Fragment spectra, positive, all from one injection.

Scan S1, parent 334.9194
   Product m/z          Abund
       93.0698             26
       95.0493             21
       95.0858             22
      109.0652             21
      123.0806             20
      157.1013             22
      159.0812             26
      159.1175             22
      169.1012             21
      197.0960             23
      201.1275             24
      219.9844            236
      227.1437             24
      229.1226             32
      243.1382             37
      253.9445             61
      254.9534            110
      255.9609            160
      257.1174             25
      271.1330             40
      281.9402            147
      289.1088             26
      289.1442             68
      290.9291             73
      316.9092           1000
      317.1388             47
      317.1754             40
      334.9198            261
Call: Ion C13H7Cl4O2+, likely [M+H]+ of C13H6Cl4O2; structure open. Likely class: Benzene and substituted derivatives. RT = 0.3 min.
Annotated peaks: m/z 334.9198 precursor; m/z 316.9092 C13H5Cl4O+; m/z 290.9291 C12H7Cl4+; m/z 281.9402 C13H5Cl3O+•; m/z 255.9609 C12H7Cl3+•; m/z 254.9534 C12H6Cl3+; m/z 219.9844 C12H6Cl2+•

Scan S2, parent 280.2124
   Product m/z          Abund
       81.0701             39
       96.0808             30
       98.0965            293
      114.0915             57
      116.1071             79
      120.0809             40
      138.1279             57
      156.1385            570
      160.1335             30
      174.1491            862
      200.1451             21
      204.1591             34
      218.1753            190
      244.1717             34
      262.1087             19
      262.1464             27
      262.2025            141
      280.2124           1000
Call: Ion C13H30NO5+, likely [M+H]+ of C13H29NO5; structure open. RT = 0.7 min.
Annotated peaks: m/z 280.2124 precursor; m/z 218.1753 C11H24NO3+; m/z 174.1491 C9H20NO2+; m/z 138.1279 C9H16N+; m/z 120.0809 C8H10N+; m/z 116.1071 C6H14NO+; m/z 114.0915 C6H12NO+; m/z 98.0965 C6H12N+; m/z 81.0701 C6H9+

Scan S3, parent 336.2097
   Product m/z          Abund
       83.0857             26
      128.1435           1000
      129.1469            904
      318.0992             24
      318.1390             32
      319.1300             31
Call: No confident match or formula. RT = 0.7 min

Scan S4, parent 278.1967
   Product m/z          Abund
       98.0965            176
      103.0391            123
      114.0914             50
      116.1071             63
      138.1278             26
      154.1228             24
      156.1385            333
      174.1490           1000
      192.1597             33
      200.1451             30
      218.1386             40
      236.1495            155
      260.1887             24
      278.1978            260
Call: Ion formula C13H28NO5+; adduct and structure open. RT = 0.7 min.
Annotated peaks: m/z 278.1978 precursor; m/z 236.1495 C10H22NO5+; m/z 174.1490 C9H20NO2+; m/z 156.1385 C9H18NO+; m/z 116.1071 C6H14NO+; m/z 114.0914 C6H12NO+; m/z 103.0391 C4H7O3+; m/z 98.0965 C6H12N+

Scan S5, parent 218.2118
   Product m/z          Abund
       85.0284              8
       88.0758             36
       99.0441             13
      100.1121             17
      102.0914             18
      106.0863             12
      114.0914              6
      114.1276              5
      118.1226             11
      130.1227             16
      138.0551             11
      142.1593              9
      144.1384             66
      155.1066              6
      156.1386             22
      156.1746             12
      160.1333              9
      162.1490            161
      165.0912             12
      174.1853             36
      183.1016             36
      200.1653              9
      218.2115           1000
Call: Ion formula C12H28NO2+; adduct and structure open. RT = 0.7 min.
Structure candidates for C12H28NO2 [M]+, most likely first: dibutyl-bis(2-hydroxyethyl)azanium, CCCC[N+](CCO)(CCO)CCCC, p=30%; other, p=70%
Annotated peaks: m/z 218.2115 precursor; m/z 174.1853 C10H24NO+; m/z 162.1490 C8H20NO2+; m/z 160.1333 C8H18NO2+; m/z 156.1746 C10H22N+; m/z 156.1386 C9H18NO+; m/z 144.1384 C8H18NO+; m/z 142.1593 C9H20N+; m/z 130.1227 C7H16NO+; m/z 118.1226 C6H16NO+; m/z 106.0863 C4H12NO2+; m/z 102.0914 C5H12NO+; m/z 100.1121 C6H14N+; m/z 88.0758 C4H10NO+

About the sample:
Source given for the study: environmental samples
Instrument: Q Exactive
Preparation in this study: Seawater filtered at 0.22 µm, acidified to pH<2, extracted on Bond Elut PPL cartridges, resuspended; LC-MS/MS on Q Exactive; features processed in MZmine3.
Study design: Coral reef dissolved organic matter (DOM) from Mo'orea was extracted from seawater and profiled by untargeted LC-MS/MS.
Setting: coral reef, Mo'orea
Material: seawater DOM (PPL extract)
Method: Q Exactive LC-MS/MS, PPL extract
Data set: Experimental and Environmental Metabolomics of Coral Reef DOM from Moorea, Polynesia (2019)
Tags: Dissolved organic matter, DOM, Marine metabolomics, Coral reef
